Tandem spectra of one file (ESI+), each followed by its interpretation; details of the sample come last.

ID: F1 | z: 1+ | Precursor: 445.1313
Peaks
97.0288/4% (C5H5O2+)
201.0367/2% (C6H10NaO6+)
211.1113/1%
212.1153/2%
217.0471/13% (C10H10NaO4+)
219.0478/2% (C6H12NaO7+)
230.1260/1%
231.0636/2% (C11H12NaO4+)
248.1357/2%
249.0728/5% (C11H14NaO5+)
267.0835/4% (C11H16NaO6+)
427.1207/28% (C17H24NaO11+ (loss of H2O))
445.1312/100% (precursor)
//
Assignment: Likely formula C17H26O12 ([M+Na]+, ion C17H26NaO12+). Retention time: 2.8 min.

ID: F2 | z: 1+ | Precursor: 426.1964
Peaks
85.0289/33% (C4H5O2+)
97.0288/100% (C5H5O2+)
115.0392/13% (C5H7O3+)
127.0390/11% (C6H7O3+)
145.0495/21% (C6H9O4+)
161.0442/6% (C6H9O5+)
163.0601/4% (C6H11O5+)
177.0545/3%
209.0806/13% (C11H13O4+)
210.0844/5%
211.0862/9%
//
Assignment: Likely formula C17H28O11 ([M+NH4]+, ion C17H32NO11+). Retention time: 2.9 min.

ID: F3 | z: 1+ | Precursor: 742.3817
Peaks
83.0497/10% (C5H7O+)
85.0289/100% (C4H5O2+)
97.0289/11% (C5H5O2+)
119.0858/20% (C9H11+)
127.0392/13% (C6H7O3+)
129.0546/44% (C6H9O3+)
145.0495/12% (C6H9O4+)
147.0653/12% (C6H11O4+)
173.1325/77% (C13H17+)
175.1481/98% (C13H19+)
177.1638/38% (C13H21+)
193.1586/76% (C13H21O+)
259.1699/12% (C17H23O2+)
303.1961/17% (C19H27O3+)
//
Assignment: Likely formula C33H56O17 ([M+NH4]+, ion C33H60NO17+). Retention time: 2.9 min.

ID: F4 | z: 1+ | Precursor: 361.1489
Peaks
81.0340/63% (C5H5O+)
85.0290/42% (C4H5O2+)
97.0288/99% (C5H5O2+)
99.0444/50% (C5H7O2+)
109.0286/34% (C6H5O2+)
111.0443/30% (C6H7O2+)
115.0391/39% (C5H7O3+)
127.0391/75% (C6H7O3+)
129.0548/70% (C6H9O3+)
137.0234/37% (C7H5O3+)
145.0495/100% (C6H9O4+)
155.0338/47% (C7H7O4+)
273.0603/44% (C11H13O8+ (loss of C5H12O))
361.1482/55% (precursor)
//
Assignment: Tentative composition C16H25O9+. Retention time: 2.9 min.

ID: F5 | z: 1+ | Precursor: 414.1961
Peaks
85.0289/63% (C4H5O2+)
87.0445/56% (C4H7O2+)
97.0288/93% (C5H5O2+)
103.0394/10% (C4H7O3+)
115.0392/100% (C5H7O3+)
131.0339/12% (C5H7O4+)
133.0495/55% (C5H9O4+)
141.0181/25% (C6H5O4+)
150.0760/25% (C5H12NO4+)
159.0287/33% (C6H7O5+)
177.0394/49% (C6H9O6+)
227.0556/4% (C10H11O6+)
255.0500/8%
273.0600/35%
//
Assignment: Composition C16H32NO11+; not identified further. Retention time: 2.9 min.

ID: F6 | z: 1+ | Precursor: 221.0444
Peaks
90.9772/9%
105.0339/11% (C7H5O+)
133.0284/45% (C8H5O2+ (loss of C3H4O3))
151.0390/10% (C8H7O3+ (loss of C3H2O2))
161.0232/100% (C9H5O3+ (loss of C2H4O2))
165.0544/5% (C9H9O3+ (loss of C2O2))
179.0335/5% (C9H7O4+ (loss of C2H2O))
189.0181/27%
193.0495/82% (C10H9O4+ (loss of CO))
203.0674/5%
207.0287/8% (C10H7O5+ (loss of CH2))
221.0458/10% (precursor)
//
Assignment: Composition C11H9O5+; not identified further. Retention time: 3.0 min.

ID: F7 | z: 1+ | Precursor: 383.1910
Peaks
85.0290/100% (C4H5O2+)
87.0446/45% (C4H7O2+)
97.0289/88% (C5H5O2+)
100.0761/26%
101.0796/12%
109.0288/10% (C6H5O2+)
115.0393/98% (C5H7O3+)
127.0392/27% (C6H7O3+)
133.0495/58% (C5H9O4+)
144.0656/16%
145.0494/36% (C6H9O4+)
145.0686/10%
207.0656/12% (C11H11O4+)
246.1250/9%
//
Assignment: Likely formula C16H30O10 ([M+H]+, ion C16H31O10+). Retention time: 3.0 min.

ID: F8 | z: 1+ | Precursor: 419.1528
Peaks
215.0519/7%
269.0623/10%
287.0736/100% (C10H16NaO8+)
375.1624/22% (C15H28NaO9+ (loss of CO2))
419.1520/70% (precursor)
//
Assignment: Likely formula C16H28O11 ([M+Na]+, ion C16H28NaO11+). Retention time: 3.1 min.

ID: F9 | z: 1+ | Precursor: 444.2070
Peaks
81.0339/18% (C5H5O+)
85.0289/100% (C4H5O2+)
97.0288/79% (C5H5O2+)
99.0444/18% (C5H7O2+)
109.0286/19% (C6H5O2+)
115.0393/20% (C5H7O3+)
127.0391/53% (C6H7O3+)
141.0179/21% (C6H5O4+)
143.0338/22% (C6H7O4+)
145.0494/51% (C6H9O4+)
159.0288/30% (C6H7O5+)
177.0391/30% (C6H9O6+)
249.1483/24% (C15H21O3+)
303.0708/18%
//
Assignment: Likely formula C17H30O12 ([M+NH4]+, ion C17H34NO12+). Retention time: 3.1 min.

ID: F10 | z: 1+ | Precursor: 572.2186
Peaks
105.0702/7% (C8H9+)
125.0598/6% (C7H9O2+)
133.0648/4%
151.0752/3%
165.0909/25% (C10H13O2+)
193.0859/13% (C11H13O3+)
197.0806/3%
211.0963/100% (C11H15O4+)
//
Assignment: Formula only (level 4): ion C22H38NO16+; adduct uncertain. Retention time: 3.1 min.

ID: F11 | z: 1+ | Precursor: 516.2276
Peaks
81.0340/15% (C5H5O+)
85.0290/81% (C4H5O2+)
87.0082/33% (C3H3O3+)
97.0288/62% (C5H5O2+)
99.0445/20% (C5H7O2+)
105.0186/84% (C3H5O4+)
109.0287/40% (C6H5O2+)
127.0391/100% (C6H7O3+)
140.0683/33%
145.0494/41% (C6H9O4+)
159.0289/12% (C6H7O5+)
213.0396/5% (C9H9O6+)
231.0495/39% (C9H11O7+)
249.0612/10% (C9H13O8+)
//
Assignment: Likely formula C20H34O14 ([M+NH4]+, ion C20H38NO14+). Retention time: 3.2 min.

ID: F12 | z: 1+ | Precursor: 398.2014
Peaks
85.0289/24% (C4H5O2+)
87.0445/33% (C4H7O2+)
97.0288/100% (C5H5O2+)
115.0392/57% (C5H7O3+)
133.0495/30% (C5H9O4+)
139.0389/5% (C7H7O3+)
143.0338/4%
150.0760/20% (C5H12NO4+)
161.0443/10% (C6H9O5+)
211.0599/8% (C10H11O5+)
229.0706/13%
//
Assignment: Composition C16H32NO10+; not identified further. Retention time: 3.2 min.

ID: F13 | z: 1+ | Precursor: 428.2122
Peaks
85.0289/34% (C4H5O2+)
87.0445/30% (C4H7O2+)
97.0288/54% (C5H5O2+)
103.0393/8% (C4H7O3+)
113.0236/7% (C5H5O3+)
115.0392/58% (C5H7O3+)
131.0340/8% (C5H7O4+)
133.0495/36% (C5H9O4+)
141.0181/42% (C6H5O4+)
150.0760/29% (C5H12NO4+)
159.0286/19% (C6H7O5+)
173.0443/100% (C7H9O5+)
191.0548/54% (C7H11O6+)
273.0601/11%
//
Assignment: Composition C17H34NO11+; not identified further. Retention time: 3.2 min.

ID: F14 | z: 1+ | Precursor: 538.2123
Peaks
97.0288/9% (C5H5O2+)
105.0702/8% (C8H9+)
125.0598/8% (C7H9O2+)
133.0648/4% (C9H9O+)
151.0754/3%
165.0909/29% (C10H13O2+)
193.0858/16% (C11H13O3+)
211.0963/100% (C11H15O4+)
//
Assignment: Likely formula C22H32O14 ([M+NH4]+, ion C22H36NO14+). Retention time: 3.3 min.

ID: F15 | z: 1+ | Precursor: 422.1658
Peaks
105.0702/17% (C8H9+)
107.0494/4% (C7H7O+)
125.0598/11% (C7H9O2+)
133.0648/8% (C9H9O+)
151.0751/7% (C9H11O2+)
165.0909/42% (C10H13O2+)
179.0701/4%
193.0858/19% (C11H13O3+)
197.0807/8% (C10H13O4+)
211.0963/100% (C11H15O4+)
//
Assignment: Likely formula C17H24O11 ([M+NH4]+, ion C17H28NO11+). Retention time: 3.3 min.

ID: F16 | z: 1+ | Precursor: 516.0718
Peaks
85.0289/12% (C4H5O2+)
159.0439/16% (C10H7O2+)
191.0701/100% (C11H11O3+)
215.1429/49%
232.9890/20%
233.1534/89%
248.9835/14%
250.9988/16%
263.9712/45%
265.0158/18% (C9H7F2O7+)
276.9798/12%
277.9873/27%
307.9977/38% (C7H9ClF2NO8+)
309.0053/21%
//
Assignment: The ion is best explained as C15H22ClF3NO13+. Retention time: 3.3 min.

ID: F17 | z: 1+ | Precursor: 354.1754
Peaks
81.0341/15% (C5H5O+)
85.0289/100% (C4H5O2+)
87.0082/43% (C3H3O3+)
97.0289/48% (C5H5O2+)
99.0445/18% (C5H7O2+)
105.0186/90% (C3H5O4+)
109.0287/36% (C6H5O2+)
127.0390/92% (C6H7O3+)
129.0183/6% (C5H5O4+)
145.0495/60% (C6H9O4+)
159.0288/15% (C6H7O5+)
213.0393/5%
231.0497/69%
263.9713/7%
//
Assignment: Likely formula C14H24O9 ([M+NH4]+, ion C14H28NO9+). Retention time: 3.5 min.
Structure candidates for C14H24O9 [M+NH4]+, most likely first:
  CC(C)CCOC1OC(COC(=O)CC(=O)O)C(O)C(O)C1O (in silico), p=0.07
  CCCCCOC1OC(COC(=O)CC(=O)O)C(O)C(O)C1O (in silico), p=0.05
  not listed, p=0.88

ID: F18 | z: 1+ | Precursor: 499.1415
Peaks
85.0287/14% (C4H5O2+)
137.0600/12% (C8H9O2+)
145.1012/13% (C11H13+)
173.1325/17% (C13H17+)
213.1277/17% (C15H17O+)
214.1311/15%
215.1431/18% (C15H19O+)
231.1385/18% (C15H19O2+)
232.1418/14%
233.1546/34% (C15H21O2+)
251.0889/18% (C11H16NaO5+)
251.1630/12% (C13H24NaO3+)
455.1525/77% (C19H28NaO11+ (loss of CO2))
499.1413/100% (precursor)
//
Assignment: Likely formula C20H28O13 ([M+Na]+, ion C20H28NaO13+). Retention time: 3.5 min.

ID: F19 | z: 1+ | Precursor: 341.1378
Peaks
103.0545/17% (C8H7+)
131.0491/60% (C9H7O+)
137.0597/100% (C8H9O2+)
157.0646/17% (C11H9O+)
163.0752/46% (C10H11O2+)
173.0596/31%
185.0596/14% (C12H9O2+)
191.0701/59% (C11H11O3+)
199.0751/14% (C13H11O2+)
217.0858/39% (C13H13O3+)
259.0749/12% (C18H11O2+ (loss of C2H10O3))
291.1011/31% (C19H15O3+ (loss of CH6O2))
323.1276/34% (C20H19O4+ (loss of H2O))
341.1374/13% (precursor)
//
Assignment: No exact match. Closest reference: Cyclovalone, COc1cc(C=C2CCCC(=Cc3ccc(O)c(OC)c3)C2=O)ccc1O ([M+H]+ 367.1540), shifted by -26.0157 (-C2H2). That gives C20H20O5 ([M+H]+). Treat the relationship as a lead only. Retention time: 3.7 min.

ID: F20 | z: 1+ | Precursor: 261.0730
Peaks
81.0340/10% (C5H5O+)
83.0495/6% (C5H7O+)
85.0290/18% (C4H5O2+)
95.0495/4% (C6H7O+)
97.0289/25% (C5H5O2+)
99.0445/13% (C5H7O2+)
111.0444/7% (C6H7O2+)
115.0390/12% (C5H7O3+)
117.0547/4% (C5H9O3+)
129.0547/5% (C6H9O3+)
207.0650/3% (C11H11O4+ (loss of CH3NaO))
225.0758/3% (C11H13O5+ (loss of CHNa))
243.1018/3%
261.0731/100% (precursor)
//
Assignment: Composition C12H14NaO5+; not identified further. This ion alone may not settle the call. Retention time: 3.7 min.

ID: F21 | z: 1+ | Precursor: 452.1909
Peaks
109.0289/4%
141.0544/9% (C7H9O3+)
147.0441/4%
169.0495/100% (C8H9O4+)
175.0389/11% (C10H7O3+)
193.0496/11% (C10H9O4+)
207.0651/46% (C11H11O4+)
//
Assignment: Tentative composition C22H30NO9+. Retention time: 3.8 min.

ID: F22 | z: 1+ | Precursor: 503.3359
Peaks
95.0860/47% (C7H11+)
107.0859/22% (C8H11+)
119.0857/34% (C9H11+)
133.1012/27% (C10H13+)
145.1012/40% (C11H13+)
147.1168/20% (C11H15+)
159.1168/31% (C12H15+)
173.1326/24% (C13H17+)
185.1324/22% (C14H17+)
187.1480/98% (C14H19+)
199.1480/23% (C15H19+)
201.1637/53% (C15H21+)
203.1430/100% (C14H19O+)
205.1586/21% (C14H21O+)
//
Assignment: Likely formula C30H46O6 ([M+H]+, ion C30H47O6+). Retention time: 3.8 min.

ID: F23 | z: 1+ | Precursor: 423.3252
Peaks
95.0497/11% (C6H7O+)
119.0857/10% (C9H11+)
133.1011/10% (C10H13+)
145.1011/27% (C11H13+)
159.1166/11% (C12H15+)
173.1323/12% (C13H17+)
187.1480/100% (C14H19+)
199.1480/11% (C15H19+)
201.1636/18% (C15H21+)
213.1637/25% (C16H21+)
248.0551/28%
292.0807/10%
405.3147/13% (C29H41O+ (loss of H2O))
423.3248/16% (precursor)
//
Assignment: Composition C29H43O2+; not identified further. Retention time: 3.8 min.

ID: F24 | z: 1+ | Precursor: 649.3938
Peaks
85.0290/62% (C4H5O2+)
95.0860/40% (C7H11+)
107.0857/28% (C8H11+)
119.0860/31% (C9H11+)
133.1013/29% (C10H13+)
145.1012/38% (C11H13+)
159.1169/35% (C12H15+)
171.1168/27% (C13H15+)
173.1326/28% (C13H17+)
187.1479/100% (C14H19+)
199.1479/30% (C15H19+)
201.1639/56% (C15H21+)
203.1430/87% (C14H19O+)
467.3146/34%
//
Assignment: Likely formula C36H56O10 ([M+H]+, ion C36H57O10+). Retention time: 3.8 min.

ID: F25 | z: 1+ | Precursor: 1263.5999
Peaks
83.0498/54% (C5H7O+)
85.0290/65% (C4H5O2+)
97.0288/100% (C5H5O2+)
111.0443/69% (C6H7O2+)
115.0392/93% (C5H7O3+)
129.0548/31% (C6H9O3+)
157.0498/36% (C7H9O4+)
175.0600/66% (C7H11O5+)
187.1480/55% (C14H19+)
201.1638/38% (C15H21+)
203.1428/36% (C14H19O+)
225.0762/30% (C11H13O5+)
449.3035/27%
467.3163/26% (C30H43O4+)
//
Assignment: Composition C60H95O28+; not identified further. Retention time: 3.9 min.

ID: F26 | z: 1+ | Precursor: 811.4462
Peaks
83.0496/21% (C5H7O+)
85.0289/93% (C4H5O2+)
95.0859/28% (C7H11+)
107.0858/20% (C8H11+)
111.0445/23% (C6H7O2+)
119.0857/27% (C9H11+)
129.0546/42% (C6H9O3+)
145.1011/31% (C11H13+)
159.1167/25% (C12H15+)
173.1326/22% (C13H17+)
175.1480/22% (C13H19+)
187.1480/100% (C14H19+)
201.1636/46% (C15H21+)
203.1429/66% (C14H19O+)
//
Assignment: Likely formula C42H66O15 ([M+H]+, ion C42H67O15+). Likely class: Prenol lipids. Retention time: 3.9 min.

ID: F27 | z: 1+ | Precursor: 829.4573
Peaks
85.0289/100% (C4H5O2+)
95.0859/24% (C7H11+)
97.0289/24% (C5H5O2+)
111.0446/25% (C6H7O2+)
115.0389/24% (C5H7O3+)
119.0857/26% (C9H11+)
129.0546/34% (C6H9O3+)
133.1010/22% (C10H13+)
145.1009/34% (C11H13+)
159.1167/23% (C12H15+)
173.1325/44% (C13H17+)
187.1481/81% (C14H19+)
201.1640/44% (C15H21+)
203.1430/73% (C14H19O+)
//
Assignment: Likely formula C42H68O16 ([M+H]+, ion C42H69O16+). Retention time: 3.9 min.

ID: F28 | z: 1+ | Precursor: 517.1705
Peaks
97.0288/26% (C5H5O2+)
137.0596/100% (C8H9O2+)
161.0597/13% (C10H9O2+)
163.0751/13% (C10H11O2+)
217.0853/13% (C13H13O3+)
261.0907/13% (C18H13O2+)
277.0861/11% (C18H13O3+)
289.0857/35% (C19H13O3+)
307.0961/40% (C19H15O4+)
309.1112/11%
321.1116/50%
323.1268/10%
327.1218/15%
339.1226/13% (C20H19O5+)
//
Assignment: Composition C26H29O11+; not identified further. Retention time: 3.9 min.

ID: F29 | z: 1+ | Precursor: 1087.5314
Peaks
83.0497/50% (C5H7O+)
85.0289/100% (C4H5O2+)
97.0287/59% (C5H5O2+)
107.0856/35% (C8H11+)
111.0442/41% (C6H7O2+)
129.0545/42% (C6H9O3+)
145.1011/28% (C11H13+)
175.1482/38% (C13H19+)
187.1480/45% (C14H19+)
205.1584/85% (C14H21O+)
259.1689/28% (C17H23O2+)
395.2941/38% (C27H39O2+)
435.3253/39% (C30H43O2+)
453.3361/37% (C30H45O3+)
//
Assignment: Composition C53H83O23+; not identified further. Likely class: Prenol lipids. Retention time: 4.0 min.

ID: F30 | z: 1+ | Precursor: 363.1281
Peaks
83.0497/35% (C5H7O+)
85.0289/63% (C4H5O2+)
87.0445/5% (C4H7O2+)
95.0495/4% (C6H7O+)
97.0288/54% (C5H5O2+)
111.0443/22% (C6H7O2+)
113.0600/4% (C6H9O2+)
115.0391/100% (C5H7O3+)
129.0548/9% (C6H9O3+)
139.0389/6% (C7H7O3+)
157.0494/7% (C7H9O4+)
171.0650/25% (C8H11O4+)
175.0599/20% (C7H11O5+)
189.0755/4% (C8H13O5+)
//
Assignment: Tentative composition C15H23O10+. Retention time: 4.0 min.

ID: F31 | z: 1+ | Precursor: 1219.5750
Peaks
83.0497/57% (C5H7O+)
85.0289/99% (C4H5O2+)
97.0288/71% (C5H5O2+)
111.0443/100% (C6H7O2+)
115.0393/29% (C5H7O3+)
129.0546/37% (C6H9O3+)
187.1481/35% (C14H19+)
189.1639/36% (C14H21+)
201.1636/35% (C15H21+)
217.1584/30% (C15H21O+)
225.0753/45% (C11H13O5+)
405.3150/45% (C29H41O+)
451.3212/66% (C30H43O3+)
469.3307/41% (C30H45O4+)
//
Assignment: Composition C58H91O27+; not identified further. Likely class: Prenol lipids. Retention time: 4.0 min.

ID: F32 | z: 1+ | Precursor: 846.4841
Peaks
85.0289/45% (C4H5O2+)
95.0859/24% (C7H11+)
119.0858/20% (C9H11+)
129.0548/17% (C6H9O3+)
133.1015/19% (C10H13+)
145.1012/26% (C11H13+)
159.1168/20% (C12H15+)
173.1319/21% (C13H17+)
175.1483/18% (C13H19+)
187.1480/68% (C14H19+)
201.1634/32% (C15H21+)
203.1430/100% (C14H19O+)
467.3156/17%
485.3271/21% (C30H45O5+)
//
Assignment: Likely formula C42H68O16 ([M+NH4]+, ion C42H72NO16+). Retention time: 4.1 min.

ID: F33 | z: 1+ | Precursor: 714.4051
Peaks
95.0860/35% (C7H11+)
107.0858/21% (C8H11+)
119.0857/28% (C9H11+)
133.1011/27% (C10H13+)
141.0182/26% (C6H5O4+)
145.1011/34% (C11H13+)
159.1167/26% (C12H15+)
173.1324/30% (C13H17+)
187.1480/100% (C14H19+)
199.1477/27% (C15H19+)
201.1636/44% (C15H21+)
203.1429/100% (C14H19O+)
205.1586/23% (C14H21O+)
405.3163/22%
//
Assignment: Likely formula C36H56O13 ([M+NH4]+, ion C36H60NO13+). Retention time: 4.1 min.

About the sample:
Species: Stachytarpheta cayennensis
Instrument: Q Exactive
Extract: methanol-water (4:1)
Method: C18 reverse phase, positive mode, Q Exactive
Material: plant
Latitude and longitude as deposited: 21.63 N, 158.04 W
Title: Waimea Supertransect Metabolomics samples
